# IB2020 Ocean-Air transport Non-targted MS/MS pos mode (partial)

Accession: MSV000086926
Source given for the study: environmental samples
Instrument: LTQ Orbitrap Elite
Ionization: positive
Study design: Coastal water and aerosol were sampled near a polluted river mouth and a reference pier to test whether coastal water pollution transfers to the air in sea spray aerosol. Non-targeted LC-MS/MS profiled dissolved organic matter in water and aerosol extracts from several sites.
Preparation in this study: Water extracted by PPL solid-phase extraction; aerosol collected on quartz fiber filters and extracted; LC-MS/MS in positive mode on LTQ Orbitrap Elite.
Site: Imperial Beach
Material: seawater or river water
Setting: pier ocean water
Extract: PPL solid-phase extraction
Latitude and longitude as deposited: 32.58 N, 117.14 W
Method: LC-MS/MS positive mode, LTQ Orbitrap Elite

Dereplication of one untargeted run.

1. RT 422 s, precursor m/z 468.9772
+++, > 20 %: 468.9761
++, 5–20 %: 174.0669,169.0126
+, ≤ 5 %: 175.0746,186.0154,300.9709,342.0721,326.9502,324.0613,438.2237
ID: No annotation.

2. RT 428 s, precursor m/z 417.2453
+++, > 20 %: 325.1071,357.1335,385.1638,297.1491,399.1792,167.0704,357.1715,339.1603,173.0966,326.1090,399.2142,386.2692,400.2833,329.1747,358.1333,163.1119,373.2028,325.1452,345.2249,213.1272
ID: Unassigned.

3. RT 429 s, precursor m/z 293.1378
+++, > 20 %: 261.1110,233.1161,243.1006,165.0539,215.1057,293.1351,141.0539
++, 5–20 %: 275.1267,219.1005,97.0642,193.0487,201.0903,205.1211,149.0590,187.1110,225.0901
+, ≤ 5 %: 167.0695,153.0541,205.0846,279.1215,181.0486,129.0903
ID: The ion is C16H21O5+. (p = 1.00).
Peaks: 293.1351 = precursor | 275.1267 = C16H19O4+ (H2O lost) | 261.1110 = C15H17O4+ (CH4O lost) | 243.1006 = C15H15O3+ (CH6O2 lost) | 233.1161 = C14H17O3+ (C2H4O2 lost) | 225.0901 = C15H13O2+ (CH8O3 lost) | 219.1005 = C13H15O3+ (C3H6O2 lost) | 215.1057 = C14H15O2+ (C2H6O3 lost) | 205.1211 = C13H17O2+ (C3H4O3 lost) | 201.0903 = C13H13O2+ (C3H8O3 lost) | 193.0487 = C10H9O4+ (C6H12O lost) | 187.1110 = C13H15O+ (C3H6O4 lost) | 167.0695 = C9H11O3+ (C7H10O2 lost) | 165.0539 = C9H9O3+ (C7H12O2 lost) | 153.0541 = C8H9O3+ (C8H12O2 lost) | 149.0590 = C9H9O2+ (C7H12O3 lost) | 141.0539 = C7H9O3+ (C9H12O2 lost) | 97.0642 = C6H9O+ (C10H12O4 lost)

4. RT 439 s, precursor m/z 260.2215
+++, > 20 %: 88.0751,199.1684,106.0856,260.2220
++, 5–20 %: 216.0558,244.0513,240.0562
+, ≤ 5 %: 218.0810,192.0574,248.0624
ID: Ion C14H30NO3+, likely [M+H]+ of C14H29NO3; structure open. Class: Fatty Acyls. (p = 1.00).
Candidates for C14H29NO3 [M+H]+, with the chance of each: N,N-bis(2-hydroxyethyl)decanamide, CCCCCCCCCC(=O)N(CCO)CCO, p=0.30 | 2-(2-hydroxyethylamino)ethyl decanoate, CCCCCCCCCC(=O)OCCNCCO, p=0.09 | something else, p=0.61
Peaks: 260.2220 = precursor | 199.1684 = C12H23O2+ (C2H7NO lost) | 106.0856 = C4H12NO2+ (C10H18O lost) | 88.0751 = C4H10NO+ (C10H20O2 lost)

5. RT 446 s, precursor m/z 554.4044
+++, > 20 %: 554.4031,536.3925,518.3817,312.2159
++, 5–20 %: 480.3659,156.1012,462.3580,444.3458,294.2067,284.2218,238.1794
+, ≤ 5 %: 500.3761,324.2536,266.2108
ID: Ion C31H56NO7+, likely [M+H]+ of C31H55NO7; structure open. (p = 0.72).
Peaks: 554.4031 = precursor | 536.3925 = C31H54NO6+ (H2O lost) | 518.3817 = C31H52NO5+ (2 H2O lost) | 480.3659 = C28H50NO5+ (C3H6O2 lost) | 444.3458 = C28H46NO3+ (C3H10O4 lost) | 312.2159 = C17H30NO4+ | 266.2108 = C16H28NO2+ | 238.1794 = C14H24NO2+ | 156.1012 = C8H14NO2+

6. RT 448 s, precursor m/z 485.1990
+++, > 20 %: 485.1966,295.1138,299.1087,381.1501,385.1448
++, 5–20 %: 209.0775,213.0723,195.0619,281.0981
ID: Ion C21H34NaO11+, likely [M+Na]+ of C21H34O11; structure open. (p = 1.00).
Candidates for C21H34O11 [M+Na]+, with the chance of each: COC(=O)CC(C)OC(=O)CC(C)OC(=O)CC(C)OC(=O)CC(C)OC(=O)CC(C)O (in silico), p=0.23 | something else, p=0.77
Peaks: 485.1966 = precursor | 385.1448 = C16H26NaO9+ (C5H8O2 lost) | 381.1501 = C17H26NaO8+ (C4H8O3 lost) | 299.1087 = C12H20NaO7+ (C9H14O4 lost) | 295.1138 = C13H20NaO6+ (C8H14O5 lost) | 281.0981 = C12H18NaO6+ | 213.0723 = C8H14NaO5+ | 209.0775 = C9H14NaO4+ | 195.0619 = C8H12NaO4+

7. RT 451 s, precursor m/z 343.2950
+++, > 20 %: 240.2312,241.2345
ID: The ion is C19H39N2O3+. Class: Carboxylic acids and derivatives. (p = 1.00).
Peaks: 240.2312 = C15H30NO+ (C4H9NO2 lost)

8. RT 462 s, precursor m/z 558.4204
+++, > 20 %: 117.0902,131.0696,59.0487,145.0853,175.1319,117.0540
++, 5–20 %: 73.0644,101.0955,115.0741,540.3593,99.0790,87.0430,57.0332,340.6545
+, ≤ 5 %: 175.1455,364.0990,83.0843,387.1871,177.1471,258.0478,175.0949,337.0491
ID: Ion C27H60NO10+, likely [M+NH4]+ of C27H56O10; structure open. (p = 0.93).
Candidates for C27H56O10 [M+NH4]+, with the chance of each: PPG (9), CC(O)COC(C)COC(C)COC(C)COC(C)COC(C)COC(C)COC(C)COC(C)CO, p=0.18 | something else, p=0.82
Peaks: 177.1471 = C9H21O3+ | 175.1319 = C9H19O3+ | 175.0949 = C8H15O4+ | 145.0853 = C7H13O3+ | 131.0696 = C6H11O3+ | 117.0902 = C6H13O2+ | 117.0540 = C5H9O3+ | 115.0741 = C6H11O2+ | 101.0955 = C6H13O+ | 99.0790 = C6H11O+ | 87.0430 = C4H7O2+ | 83.0843 = C6H11+ | 73.0644 = C4H9O+ | 59.0487 = C3H7O+ | 57.0332 = C3H5O+

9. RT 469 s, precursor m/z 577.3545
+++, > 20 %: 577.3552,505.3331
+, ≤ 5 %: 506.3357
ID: Ion C27H54NaO11+, likely [M+Na]+ of C27H54O11; structure open. Class: Organooxygen compounds. This ion alone may not settle the call. (p = 0.91).
Peaks: 577.3552 = precursor | 505.3331 = C24H50NaO9+ (C3H4O2 lost)

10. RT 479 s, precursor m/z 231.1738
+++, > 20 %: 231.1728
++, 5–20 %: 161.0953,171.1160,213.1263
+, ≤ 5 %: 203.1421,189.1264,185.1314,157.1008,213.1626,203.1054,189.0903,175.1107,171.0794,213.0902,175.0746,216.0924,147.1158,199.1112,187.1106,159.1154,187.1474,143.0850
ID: The ion is C16H23O+. (p = 1.00).
Peaks: 231.1728 = precursor | 213.1626 = C16H21+ (H2O lost) | 203.1421 = C14H19O+ (C2H4 lost) | 189.1264 = C13H17O+ (C3H6 lost) | 187.1474 = C14H19+ (C2H4O lost) | 187.1106 = C13H15O+ (C3H8 lost) | 185.1314 = C14H17+ (C2H6O lost) | 175.1107 = C12H15O+ (C4H8 lost) | 171.1160 = C13H15+ (C3H8O lost) | 161.0953 = C11H13O+ (C5H10 lost) | 159.1154 = C12H15+ (C4H8O lost) | 157.1008 = C12H13+ (C4H10O lost) | 147.1158 = C11H15+ (C5H8O lost) | 143.0850 = C11H11+ (C5H12O lost)

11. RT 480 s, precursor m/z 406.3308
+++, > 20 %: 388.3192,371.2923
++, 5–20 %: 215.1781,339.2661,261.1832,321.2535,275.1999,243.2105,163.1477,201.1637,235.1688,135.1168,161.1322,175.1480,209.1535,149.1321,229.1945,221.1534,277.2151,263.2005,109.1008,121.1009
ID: Ion C25H44NO3+, likely [M+H]+ of C25H43NO3; structure open. Class: Steroids and steroid derivatives. (p = 0.90).
Candidates for C25H43NO3 [M+H]+, with the chance of each: COC(=O)CCC(C)C1CCC2C3CCC4CC(N)CCC4(C)C3CC(O)C12C (in silico), p=0.11 | COC(=O)CCC(C)C1CCC2C3C(O)CC4CC(N)CCC4(C)C3CCC12C, p=0.04 | COC(=O)CCC(C)C1CCC2C3CCC4CC(O)CCC4(C)C3CC(N)C12C, p=0.03 | something else, p=0.82
Peaks: 388.3192 = C25H42NO2+ (H2O lost) | 371.2923 = C25H39O2+ (H2O + NH3 lost) | 339.2661 = C24H35O+ (CH9NO2 lost) | 277.2151 = C18H29O2+ (C7H15NO lost) | 275.1999 = C18H27O2+ (C7H17NO lost) | 261.1832 = C17H25O2+ (C8H19NO lost) | 243.2105 = C18H27+ (C7H17NO3 lost) | 235.1688 = C15H23O2+ (C10H21NO lost) | 229.1945 = C17H25+ (C8H19NO3 lost) | 221.1534 = C14H21O2+ (C11H23NO lost) | 215.1781 = C16H23+ (C9H21NO3 lost) | 209.1535 = C13H21O2+ (C12H23NO lost) | 201.1637 = C15H21+ | 175.1480 = C13H19+ | 163.1477 = C12H19+ | 161.1322 = C12H17+ | 149.1321 = C11H17+ | 135.1168 = C10H15+ | 121.1009 = C9H13+ | 109.1008 = C8H13+

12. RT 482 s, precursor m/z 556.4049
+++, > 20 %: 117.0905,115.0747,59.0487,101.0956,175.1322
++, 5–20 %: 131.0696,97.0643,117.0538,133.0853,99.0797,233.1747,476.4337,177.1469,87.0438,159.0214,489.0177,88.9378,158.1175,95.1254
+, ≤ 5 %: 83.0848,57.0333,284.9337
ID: Ion C27H58NO10+, likely [M+NH4]+ of C27H54O10; structure open. Class: Organooxygen compounds. (p = 0.91).
Candidates for C27H54O10 [M+NH4]+, with the chance of each: CC(O)COC(C)COC(C)COC(C)COC(C)COC(C)COC(C)COC(C)COCC1CO1 (in silico), p=0.11 | CC(CO)OCC(C)OCC(C)OCC(C)OCC(C)OCC(C)OCC(C)OCC(C)OCC1CO1 (in silico), p=0.03 | something else, p=0.86
Peaks: 177.1469 = C9H21O3+ | 175.1322 = C9H19O3+ | 158.1175 = C8H16NO2+ | 133.0853 = C6H13O3+ | 131.0696 = C6H11O3+ | 117.0905 = C6H13O2+ | 117.0538 = C5H9O3+ | 115.0747 = C6H11O2+ | 101.0956 = C6H13O+ | 99.0797 = C6H11O+ | 97.0643 = C6H9O+ | 87.0438 = C4H7O2+ | 83.0848 = C6H11+ | 59.0487 = C3H7O+ | 57.0333 = C3H5O+

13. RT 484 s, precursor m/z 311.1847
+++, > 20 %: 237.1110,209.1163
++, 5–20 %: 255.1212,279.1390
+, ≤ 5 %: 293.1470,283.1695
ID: Ion formula probably C17H27O5+. (p = 0.83).
Peaks: 255.1212 = C13H19O5+ (C4H8 lost) | 237.1110 = C13H17O4+ (C4H10O lost) | 209.1163 = C12H17O3+ (C5H10O2 lost)

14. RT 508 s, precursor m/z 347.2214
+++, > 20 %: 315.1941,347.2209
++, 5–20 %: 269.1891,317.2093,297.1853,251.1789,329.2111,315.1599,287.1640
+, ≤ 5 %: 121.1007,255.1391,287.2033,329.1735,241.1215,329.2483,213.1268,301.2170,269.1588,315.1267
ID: Ion C21H31O4+, likely [M+H]+ of C21H30O4; structure open. (p = 0.91).
Peaks: 347.2209 = precursor | 317.2093 = C20H29O3+ (CH2O lost) | 315.1941 = C20H27O3+ (CH4O lost) | 269.1891 = C19H25O+ (C2H6O3 lost) | 251.1789 = C19H23+ (C2H8O4 lost) | 121.1007 = C9H13+

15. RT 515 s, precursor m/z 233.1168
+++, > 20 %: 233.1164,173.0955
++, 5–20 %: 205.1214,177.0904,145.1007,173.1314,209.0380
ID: The ion is C14H17O3+. (p = 1.00).
Peaks: 233.1164 = precursor | 205.1214 = C13H17O2+ (CO lost) | 177.0904 = C11H13O2+ (C3H4O lost) | 173.0955 = C12H13O+ (C2H4O2 lost) | 145.1007 = C11H13+ (C3H4O3 lost)

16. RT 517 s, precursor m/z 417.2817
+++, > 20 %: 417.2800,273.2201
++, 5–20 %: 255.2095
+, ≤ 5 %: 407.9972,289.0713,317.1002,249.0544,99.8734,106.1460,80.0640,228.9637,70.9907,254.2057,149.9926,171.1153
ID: Ion C20H42NaO7+, likely [M+Na]+ of C20H42O7; structure open. Class: Organooxygen compounds. This ion alone may not settle the call. (p = 0.92).
Peaks: 417.2800 = precursor | 273.2201 = C19H29O+ (CH13NaO6 lost)

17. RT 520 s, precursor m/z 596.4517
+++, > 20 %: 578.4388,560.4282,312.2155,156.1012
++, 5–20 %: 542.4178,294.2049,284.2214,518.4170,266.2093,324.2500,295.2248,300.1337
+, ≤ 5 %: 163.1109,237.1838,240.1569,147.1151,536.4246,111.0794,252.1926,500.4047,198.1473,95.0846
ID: No annotation.

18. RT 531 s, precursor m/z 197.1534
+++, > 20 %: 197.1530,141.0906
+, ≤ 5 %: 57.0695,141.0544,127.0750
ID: Ion C12H21O2+, likely [M+H]+ of C12H20O2; structure open. (p = 0.90).
Peaks: 197.1530 = precursor | 141.0906 = C8H13O2+ (C4H8 lost) | 57.0695 = C4H9+ (C8H12O2 lost)

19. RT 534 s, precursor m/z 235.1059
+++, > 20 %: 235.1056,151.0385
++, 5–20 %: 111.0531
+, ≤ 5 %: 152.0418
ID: No confident match or formula.

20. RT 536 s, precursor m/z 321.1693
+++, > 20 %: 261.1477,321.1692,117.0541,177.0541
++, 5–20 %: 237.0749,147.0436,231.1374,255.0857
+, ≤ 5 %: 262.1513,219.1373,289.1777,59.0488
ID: Ion C18H25O5+, likely [M+H]+ of C18H24O5; structure open. (p = 0.89).
Peaks: 321.1692 = precursor | 261.1477 = C16H21O3+ (C2H4O2 lost) | 237.0749 = C12H13O5+ (C6H12 lost) | 231.1374 = C15H19O2+ (C3H6O3 lost) | 219.1373 = C14H19O2+ (C4H6O3 lost) | 177.0541 = C10H9O3+ (C8H16O2 lost) | 147.0436 = C9H7O2+ (C9H18O3 lost) | 117.0541 = C5H9O3+

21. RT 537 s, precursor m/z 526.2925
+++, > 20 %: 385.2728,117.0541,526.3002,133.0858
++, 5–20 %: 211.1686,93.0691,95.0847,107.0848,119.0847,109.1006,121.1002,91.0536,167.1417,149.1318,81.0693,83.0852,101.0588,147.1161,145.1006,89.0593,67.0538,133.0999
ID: Level 3: LPE 22:6 | C27H44NO7P | [M+H]+.
Peaks: 385.2728 = C25H37O3+ (C2H8NO4P lost) | 211.1686 = C13H23O2+ | 167.1417 = C11H19O+ | 149.1318 = C11H17+ | 147.1161 = C11H15+ | 145.1006 = C11H13+ | 133.0999 = C10H13+ | 121.1002 = C9H13+ | 119.0847 = C9H11+ | 117.0541 = C5H9O3+ | 109.1006 = C8H13+ | 107.0848 = C8H11+ | 101.0588 = C5H9O2+ | 95.0847 = C7H11+ | 93.0691 = C7H9+ | 91.0536 = C7H7+ | 83.0852 = C6H11+ | 81.0693 = C6H9+ | 67.0538 = C5H7+

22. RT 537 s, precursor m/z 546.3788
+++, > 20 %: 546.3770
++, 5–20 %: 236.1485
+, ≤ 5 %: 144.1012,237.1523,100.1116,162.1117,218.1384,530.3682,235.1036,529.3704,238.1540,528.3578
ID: LDGTS 22:6, C32H51NO6, [M+H]+; lyso-DGTS or lyso-DGTA betaine lipid by its class-specific fragments.
Peaks: 546.3770 = precursor | 236.1485 = C10H22NO5+ | 218.1384 = C10H20NO4+ | 162.1117 = C7H16NO3+ | 144.1012 = C7H14NO2+ | 100.1116 = C6H14N+

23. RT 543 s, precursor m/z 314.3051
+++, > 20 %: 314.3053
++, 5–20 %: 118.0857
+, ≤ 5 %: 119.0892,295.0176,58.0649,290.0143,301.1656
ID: The ion is C19H40NO2+. (p = 0.97).
Candidates for C19H40NO2 [M]+, with the chance of each: trimethyl-(2-oxo-2-tetradecoxyethyl)azanium, CCCCCCCCCCCCCCOC(=O)C[N+](C)(C)C, p=0.14 | something else, p=0.86
Peaks: 314.3053 = precursor | 118.0857 = C5H12NO2+ (C14H28 lost) | 58.0649 = C3H8N+

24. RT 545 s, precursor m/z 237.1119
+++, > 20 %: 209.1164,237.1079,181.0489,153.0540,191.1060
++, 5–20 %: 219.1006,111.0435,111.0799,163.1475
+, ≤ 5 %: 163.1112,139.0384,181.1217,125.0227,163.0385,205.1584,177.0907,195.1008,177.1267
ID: The ion is C13H17O4+. (p = 1.00).
Peaks: 219.1006 = C13H15O3+ (H2O lost) | 209.1164 = C12H17O3+ (CO lost) | 191.1060 = C12H15O2+ (CH2O2 lost) | 181.1217 = C11H17O2+ (C2O2 lost) | 181.0489 = C9H9O4+ (C4H8 lost) | 163.1112 = C11H15O+ (C2H2O3 lost) | 153.0540 = C8H9O3+ (C5H8O lost) | 139.0384 = C7H7O3+ (C6H10O lost) | 111.0799 = C7H11O+ (C6H6O3 lost) | 111.0435 = C6H7O2+ (C7H10O2 lost)

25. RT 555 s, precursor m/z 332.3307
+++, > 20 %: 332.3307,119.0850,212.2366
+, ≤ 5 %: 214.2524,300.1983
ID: The ion is C23H42N+. Class: Benzene and substituted derivatives. (p = 1.00).
Peaks: 332.3307 = precursor | 214.2524 = C14H32N+ (C9H10 lost) | 212.2366 = C14H30N+ (C9H12 lost) | 119.0850 = C9H11+
